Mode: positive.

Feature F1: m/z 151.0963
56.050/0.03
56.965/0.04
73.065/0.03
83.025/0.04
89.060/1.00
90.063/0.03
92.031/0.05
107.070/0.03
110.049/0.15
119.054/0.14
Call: C6H15O4+; most likely C6H14O4 as [M+H]+. No structure assigned. Class: Organooxygen compounds. Eluted at 0.4 min.
Assigned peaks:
m/z 89.060 C4H9O2+
Chance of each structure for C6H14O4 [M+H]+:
32% Triethylene glycol, OCCOCCOCCO
68% other

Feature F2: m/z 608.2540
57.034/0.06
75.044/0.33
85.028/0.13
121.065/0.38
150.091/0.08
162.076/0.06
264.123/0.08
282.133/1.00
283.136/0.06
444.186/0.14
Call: The ion is C26H42NO15+. Eluted at 0.5 min.
Assigned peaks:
m/z 57.034 C3H5O+
m/z 75.044 C3H7O2+
m/z 85.028 C4H5O2+
m/z 121.065 C8H9O+
m/z 150.091 C9H12NO+
m/z 162.076 C6H12NO4+
m/z 264.123 C14H18NO4+
m/z 282.133 C14H20NO5+
m/z 444.186 C20H30NO10+

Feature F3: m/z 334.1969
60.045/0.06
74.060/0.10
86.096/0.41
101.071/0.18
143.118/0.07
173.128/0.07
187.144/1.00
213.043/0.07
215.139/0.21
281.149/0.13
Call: C14H28N3O6+; most likely C14H27N3O6 as [M+H]+. No structure assigned. Class: Polypeptides. Eluted at 0.5 min.
Assigned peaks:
m/z 60.045 C2H6NO+
m/z 74.060 C3H8NO+
m/z 86.096 C5H12N+
m/z 101.071 C4H9N2O+
m/z 143.118 C7H15N2O+
m/z 173.128 C8H17N2O2+
m/z 187.144 C9H19N2O2+
m/z 215.139 C10H19N2O3+
m/z 281.149 C14H21N2O4+
Chance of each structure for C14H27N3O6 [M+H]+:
19% Thr-Leu-Thr, CC(C)CC(NC(=O)C(N)C(C)O)C(=O)NC(C(=O)O)C(C)O
11% Thr-Ile-Thr, CCC(C)C(NC(=O)C(N)C(C)O)C(=O)NC(C(=O)O)C(C)O
70% other

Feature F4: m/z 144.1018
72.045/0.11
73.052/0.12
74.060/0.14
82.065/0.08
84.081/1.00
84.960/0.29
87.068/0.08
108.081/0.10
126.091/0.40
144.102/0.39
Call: The ion is C7H14NO2+. Eluted at 0.5 min.
Assigned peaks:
m/z 72.045 C3H6NO+
m/z 74.060 C3H8NO+
m/z 82.065 C5H8N+
m/z 84.081 C5H10N+
m/z 108.081 C7H10N+
m/z 126.091 C7H12NO+
m/z 144.102 precursor

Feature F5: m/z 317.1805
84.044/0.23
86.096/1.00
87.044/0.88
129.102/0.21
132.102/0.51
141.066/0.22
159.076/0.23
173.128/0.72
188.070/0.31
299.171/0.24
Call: C13H25N4O5+; most likely C13H24N4O5 as [M+H]+. No structure assigned. Eluted at 0.8 min.
Assigned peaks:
m/z 84.044 C4H6NO+
m/z 86.096 C5H12N+
m/z 87.044 C4H7O2+
m/z 129.102 C6H13N2O+
m/z 132.102 C6H14NO2+
m/z 141.066 C6H9N2O2+
m/z 159.076 C6H11N2O3+
m/z 173.128 C8H17N2O2+
m/z 188.070 C11H10NO2+
m/z 299.171 C13H23N4O4+
Chance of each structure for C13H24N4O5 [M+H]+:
5% Gln-Gly-Leu, CC(C)CC(NC(=O)CNC(=O)C(N)CCC(N)=O)C(=O)O
5% Gln-Gly-Ile, CCC(C)C(NC(=O)CNC(=O)C(N)CCC(N)=O)C(=O)O
90% other

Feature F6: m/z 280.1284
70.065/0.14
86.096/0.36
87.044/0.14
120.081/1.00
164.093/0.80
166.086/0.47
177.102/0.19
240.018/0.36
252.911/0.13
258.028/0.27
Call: C13H18N3O4+; most likely C13H17N3O4 as [M+H]+. No structure assigned. Class: Carboxylic acids and derivatives. Eluted at 1.0 min.
Assigned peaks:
m/z 70.065 C4H8N+
m/z 86.096 C5H12N+
m/z 87.044 C4H7O2+
m/z 120.081 C8H10N+
m/z 166.086 C9H12NO2+
m/z 177.102 C10H13N2O+

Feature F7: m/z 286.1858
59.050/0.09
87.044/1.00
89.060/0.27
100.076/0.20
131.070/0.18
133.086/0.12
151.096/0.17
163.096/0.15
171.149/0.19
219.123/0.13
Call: The ion is C11H28NO7+. Eluted at 1.0 min.
Assigned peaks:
m/z 59.050 C3H7O+
m/z 87.044 C4H7O2+
m/z 89.060 C4H9O2+
m/z 131.070 C6H11O3+
m/z 151.096 C6H15O4+
m/z 219.123 C10H19O5+

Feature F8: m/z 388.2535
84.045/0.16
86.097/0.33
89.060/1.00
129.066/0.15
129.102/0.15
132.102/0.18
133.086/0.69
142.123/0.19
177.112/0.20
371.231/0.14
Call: The ion is C16H38NO9+. Eluted at 1.1 min.
Assigned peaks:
m/z 89.060 C4H9O2+
m/z 177.112 C8H17O4+

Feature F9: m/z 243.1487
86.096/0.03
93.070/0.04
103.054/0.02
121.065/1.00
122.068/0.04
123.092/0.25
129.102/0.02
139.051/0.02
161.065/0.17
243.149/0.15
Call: The ion is C15H19N2O+. Eluted at 1.2 min.
Assigned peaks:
m/z 93.070 C7H9+
m/z 121.065 C8H9O+
m/z 123.092 C7H11N2+
m/z 243.149 precursor

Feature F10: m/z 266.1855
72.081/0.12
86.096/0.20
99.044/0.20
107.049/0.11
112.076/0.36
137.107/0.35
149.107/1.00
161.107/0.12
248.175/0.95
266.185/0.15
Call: C14H24N3O2+ fits the precursor and fragments; [M+H]+ of C14H23N3O2. Structure not assigned. Eluted at 1.2 min.
Assigned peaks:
m/z 72.081 C4H10N+
m/z 86.096 C5H12N+
m/z 99.044 C5H7O2+
m/z 107.049 C7H7O+
m/z 112.076 C6H10NO+
m/z 137.107 C8H13N2+
m/z 149.107 C9H13N2+
m/z 161.107 C10H13N2+
m/z 248.175 C14H22N3O+
m/z 266.185 precursor

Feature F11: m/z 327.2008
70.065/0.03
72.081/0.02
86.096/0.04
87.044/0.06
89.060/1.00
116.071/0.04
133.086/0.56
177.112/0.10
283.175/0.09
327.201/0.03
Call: The ion is C14H31O8+. Eluted at 1.8 min.
Assigned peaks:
m/z 87.044 C4H7O2+
m/z 89.060 C4H9O2+
m/z 177.112 C8H17O4+
m/z 283.175 C12H27O7+
m/z 327.201 precursor

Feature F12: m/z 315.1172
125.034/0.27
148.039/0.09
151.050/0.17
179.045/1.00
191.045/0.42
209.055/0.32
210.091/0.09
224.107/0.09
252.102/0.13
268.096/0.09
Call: C13H19N2O7+; most likely C13H18N2O7 as [M+H]+. No structure assigned. Eluted at 2.0 min.
Assigned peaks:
m/z 125.034 C5H5N2O2+
m/z 148.039 C8H6NO2+
m/z 151.050 C7H7N2O2+
m/z 179.045 C8H7N2O3+
m/z 209.055 C9H9N2O4+

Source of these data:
Source: Homo sapiens
MS platform: Q Exactive
Study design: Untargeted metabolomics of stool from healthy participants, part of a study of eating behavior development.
Method: C18 RP-UHPLC, Q Exactive, positive mode
Extract: ethanol-water (9:1)
Clinical group: healthy
Material: stool
Data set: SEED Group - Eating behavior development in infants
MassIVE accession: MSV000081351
